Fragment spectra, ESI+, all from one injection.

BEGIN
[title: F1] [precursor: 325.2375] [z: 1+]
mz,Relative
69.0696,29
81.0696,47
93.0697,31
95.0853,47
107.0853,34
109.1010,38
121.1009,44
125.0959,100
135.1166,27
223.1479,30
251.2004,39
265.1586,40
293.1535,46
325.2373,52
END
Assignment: The ion is C19H33O4+. Estimated probability 0.99. tR 8.4 min.
Assigned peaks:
  69.0696 C5H9+
  81.0696 C6H9+
  93.0697 C7H9+
  95.0853 C7H11+
  107.0853 C8H11+
  109.1010 C8H13+
  121.1009 C9H13+
  125.0959 C8H13O+
  135.1166 C10H15+
  223.1479 C17H19+
  251.2004 C16H27O2+ (C3H6O2 lost)
  325.2373 precursor

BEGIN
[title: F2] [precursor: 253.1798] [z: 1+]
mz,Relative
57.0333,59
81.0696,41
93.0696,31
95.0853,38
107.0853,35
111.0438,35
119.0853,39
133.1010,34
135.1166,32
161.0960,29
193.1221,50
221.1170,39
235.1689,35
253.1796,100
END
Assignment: The ion is C15H25O3+. Estimated probability 1.00. tR 8.4 min.
Assigned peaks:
  57.0333 C3H5O+
  81.0696 C6H9+
  93.0696 C7H9+
  95.0853 C7H11+
  107.0853 C8H11+
  111.0438 C6H7O2+
  119.0853 C9H11+
  133.1010 C10H13+
  135.1166 C10H15+
  193.1221 C12H17O2+ (C3H8O lost)
  235.1689 C15H23O2+ (H2O lost)
  253.1796 precursor

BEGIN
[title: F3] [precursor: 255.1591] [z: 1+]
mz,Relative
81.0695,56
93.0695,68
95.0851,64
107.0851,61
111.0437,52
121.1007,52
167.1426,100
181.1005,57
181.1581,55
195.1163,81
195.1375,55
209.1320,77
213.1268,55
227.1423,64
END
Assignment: The ion is C14H23O4+. Estimated probability 0.99. tR 8.4 min.
Assigned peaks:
  81.0695 C6H9+
  93.0695 C7H9+
  95.0851 C7H11+
  107.0851 C8H11+
  111.0437 C6H7O2+
  121.1007 C9H13+
  167.1426 C11H19O+ (C3H4O3 lost)
  181.1581 C12H21O+ (C2H2O3 lost)
  195.1375 C12H19O2+ (C2H4O2 lost)

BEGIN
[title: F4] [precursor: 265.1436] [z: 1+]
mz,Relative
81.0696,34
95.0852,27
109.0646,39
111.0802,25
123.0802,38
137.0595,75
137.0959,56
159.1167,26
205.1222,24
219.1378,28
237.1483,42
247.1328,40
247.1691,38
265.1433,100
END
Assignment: The ion is C15H21O4+. Estimated probability 1.00. tR 8.4 min.
Assigned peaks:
  81.0696 C6H9+
  95.0852 C7H11+
  109.0646 C7H9O+
  111.0802 C7H11O+
  123.0802 C8H11O+
  137.0595 C8H9O2+
  137.0959 C9H13O+
  159.1167 C12H15+
  205.1222 C13H17O2+ (C2H4O2 lost)
  219.1378 C14H19O2+ (CH2O2 lost)
  237.1483 C14H21O3+ (CO lost)
  247.1328 C15H19O3+ (H2O lost)
  265.1433 precursor

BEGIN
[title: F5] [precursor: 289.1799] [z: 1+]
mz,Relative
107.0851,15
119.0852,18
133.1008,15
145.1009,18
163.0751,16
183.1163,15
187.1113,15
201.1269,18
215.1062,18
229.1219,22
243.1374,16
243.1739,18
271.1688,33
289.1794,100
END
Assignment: The ion is C18H25O3+. Estimated probability 1.00. tR 8.4 min.
Assigned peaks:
  107.0851 C8H11+
  119.0852 C9H11+
  133.1008 C10H13+
  145.1009 C11H13+
  163.0751 C10H11O2+
  183.1163 C14H15+
  187.1113 C13H15O+
  201.1269 C14H17O+ (C4H8O2 lost)
  215.1062 C14H15O2+ (C4H10O lost)
  229.1219 C15H17O2+ (C3H8O lost)
  243.1374 C16H19O2+ (C2H6O lost)
  243.1739 C17H23O+ (CH2O2 lost)
  271.1688 C18H23O2+ (H2O lost)
  289.1794 precursor

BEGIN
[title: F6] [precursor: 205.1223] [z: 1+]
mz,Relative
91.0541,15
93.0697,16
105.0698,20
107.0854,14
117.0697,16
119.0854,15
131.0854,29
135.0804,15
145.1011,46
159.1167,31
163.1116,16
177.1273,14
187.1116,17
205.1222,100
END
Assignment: The ion is C13H17O2+. Estimated probability 1.00. tR 8.4 min.
Assigned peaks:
  91.0541 C7H7+
  93.0697 C7H9+
  105.0698 C8H9+
  107.0854 C8H11+ (C5H6O2 lost)
  117.0697 C9H9+ (C4H8O2 lost)
  119.0854 C9H11+ (C4H6O2 lost)
  131.0854 C10H11+ (C3H6O2 lost)
  135.0804 C9H11O+ (C4H6O lost)
  145.1011 C11H13+ (C2H4O2 lost)
  159.1167 C12H15+ (CH2O2 lost)
  163.1116 C11H15O+ (C2H2O lost)
  177.1273 C12H17O+ (CO lost)
  187.1116 C13H15O+ (H2O lost)
  205.1222 precursor

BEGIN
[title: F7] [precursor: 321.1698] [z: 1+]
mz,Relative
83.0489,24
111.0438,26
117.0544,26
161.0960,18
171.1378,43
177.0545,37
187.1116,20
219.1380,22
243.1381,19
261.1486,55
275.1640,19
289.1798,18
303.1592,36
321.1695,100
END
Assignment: The ion is C18H25O5+. Estimated probability 0.97. tR 8.4 min.
Assigned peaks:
  83.0489 C5H7O+
  111.0438 C6H7O2+
  117.0544 C5H9O3+
  161.0960 C11H13O+
  171.1378 C10H19O2+
  177.0545 C10H9O3+
  187.1116 C13H15O+
  219.1380 C14H19O2+
  243.1381 C16H19O2+ (C2H6O3 lost)
  261.1486 C16H21O3+ (C2H4O2 lost)
  275.1640 C17H23O3+ (CH2O2 lost)
  303.1592 C18H23O4+ (H2O lost)
  321.1695 precursor

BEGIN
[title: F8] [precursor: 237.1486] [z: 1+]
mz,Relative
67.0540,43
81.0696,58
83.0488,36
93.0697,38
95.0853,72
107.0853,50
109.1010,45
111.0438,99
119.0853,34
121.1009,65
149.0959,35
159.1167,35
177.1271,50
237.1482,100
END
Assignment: The ion is C14H21O3+. Estimated probability 1.00. tR 8.4 min.
Assigned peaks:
  67.0540 C5H7+
  81.0696 C6H9+
  83.0488 C5H7O+
  93.0697 C7H9+
  95.0853 C7H11+
  107.0853 C8H11+
  109.1010 C8H13+
  111.0438 C6H7O2+
  119.0853 C9H11+
  121.1009 C9H13+
  149.0959 C10H13O+ (C4H8O2 lost)
  159.1167 C12H15+ (C2H6O3 lost)
  177.1271 C12H17O+ (C2H4O2 lost)
  237.1482 precursor

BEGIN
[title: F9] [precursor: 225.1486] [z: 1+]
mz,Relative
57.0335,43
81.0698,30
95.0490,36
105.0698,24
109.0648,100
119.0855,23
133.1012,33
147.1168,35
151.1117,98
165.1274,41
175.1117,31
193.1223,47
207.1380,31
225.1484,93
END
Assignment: The ion is C13H21O3+. Estimated probability 1.00. tR 8.5 min.
Assigned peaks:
  57.0335 C3H5O+
  81.0698 C6H9+
  95.0490 C6H7O+
  105.0698 C8H9+
  109.0648 C7H9O+
  119.0855 C9H11+
  133.1012 C10H13+ (C3H8O3 lost)
  147.1168 C11H15+ (C2H6O3 lost)
  151.1117 C10H15O+ (C3H6O2 lost)
  165.1274 C11H17O+ (C2H4O2 lost)
  175.1117 C12H15O+ (CH6O2 lost)
  193.1223 C12H17O2+ (CH4O lost)
  207.1380 C13H19O2+ (H2O lost)
  225.1484 precursor

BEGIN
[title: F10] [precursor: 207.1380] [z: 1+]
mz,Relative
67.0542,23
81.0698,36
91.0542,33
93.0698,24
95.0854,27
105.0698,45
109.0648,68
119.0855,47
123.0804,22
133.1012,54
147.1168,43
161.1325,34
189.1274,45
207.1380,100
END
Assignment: The ion is C13H19O2+. Estimated probability 1.00. tR 8.5 min.
Assigned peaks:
  67.0542 C5H7+
  81.0698 C6H9+
  91.0542 C7H7+
  93.0698 C7H9+
  95.0854 C7H11+
  105.0698 C8H9+
  109.0648 C7H9O+ (C6H10O lost)
  119.0855 C9H11+ (C4H8O2 lost)
  123.0804 C8H11O+ (C5H8O lost)
  133.1012 C10H13+ (C3H6O2 lost)
  147.1168 C11H15+ (C2H4O2 lost)
  161.1325 C12H17+ (CH2O2 lost)
  189.1274 C13H17O+ (H2O lost)
  207.1380 precursor

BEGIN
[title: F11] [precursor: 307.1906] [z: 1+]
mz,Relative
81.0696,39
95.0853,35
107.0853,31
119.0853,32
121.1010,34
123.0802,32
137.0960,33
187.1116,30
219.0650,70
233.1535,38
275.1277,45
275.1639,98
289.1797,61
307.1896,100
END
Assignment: The ion is C18H27O4+. Estimated probability 1.00. tR 8.5 min.
Assigned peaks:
  81.0696 C6H9+
  95.0853 C7H11+
  107.0853 C8H11+
  119.0853 C9H11+
  121.1010 C9H13+
  123.0802 C8H11O+
  137.0960 C9H13O+
  187.1116 C13H15O+
  233.1535 C15H21O2+ (C3H6O2 lost)
  275.1639 C17H23O3+ (CH4O lost)
  289.1797 C18H25O3+ (H2O lost)
  307.1896 precursor

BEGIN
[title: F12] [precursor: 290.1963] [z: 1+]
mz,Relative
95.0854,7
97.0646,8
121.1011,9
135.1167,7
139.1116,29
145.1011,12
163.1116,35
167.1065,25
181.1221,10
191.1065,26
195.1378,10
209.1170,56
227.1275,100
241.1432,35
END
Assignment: C14H28NO5+; most likely C14H24O5 as [M+NH4]+. No structure assigned. Estimated probability 0.99. tR 8.5 min.
Assigned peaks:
  95.0854 C7H11+
  97.0646 C6H9O+
  121.1011 C9H13+
  135.1167 C10H15+
  139.1116 C9H15O+
  145.1011 C11H13+
  163.1116 C11H15O+
  181.1221 C11H17O2+
  191.1065 C12H15O2+ (C2H13NO3 lost)
  195.1378 C12H19O2+ (C2H9NO3 lost)
  209.1170 C12H17O3+ (C2H11NO2 lost)
  227.1275 C12H19O4+ (C2H9NO lost)
  241.1432 C13H21O4+ (CH7NO lost)

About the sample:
MS platform: Orbitrap Fusion Lumos
Study design: Interlaboratory comparison of LC-MS analysis of marine dissolved organic matter and algal (Synechococcus) extracts. Samples are algal extract (A), marine DOM matrix (M) and mixtures of the two at different ratios, run in replicates alongside blanks and a QC mix.
Material: algal extract mixed with marine dissolved organic matter
Method: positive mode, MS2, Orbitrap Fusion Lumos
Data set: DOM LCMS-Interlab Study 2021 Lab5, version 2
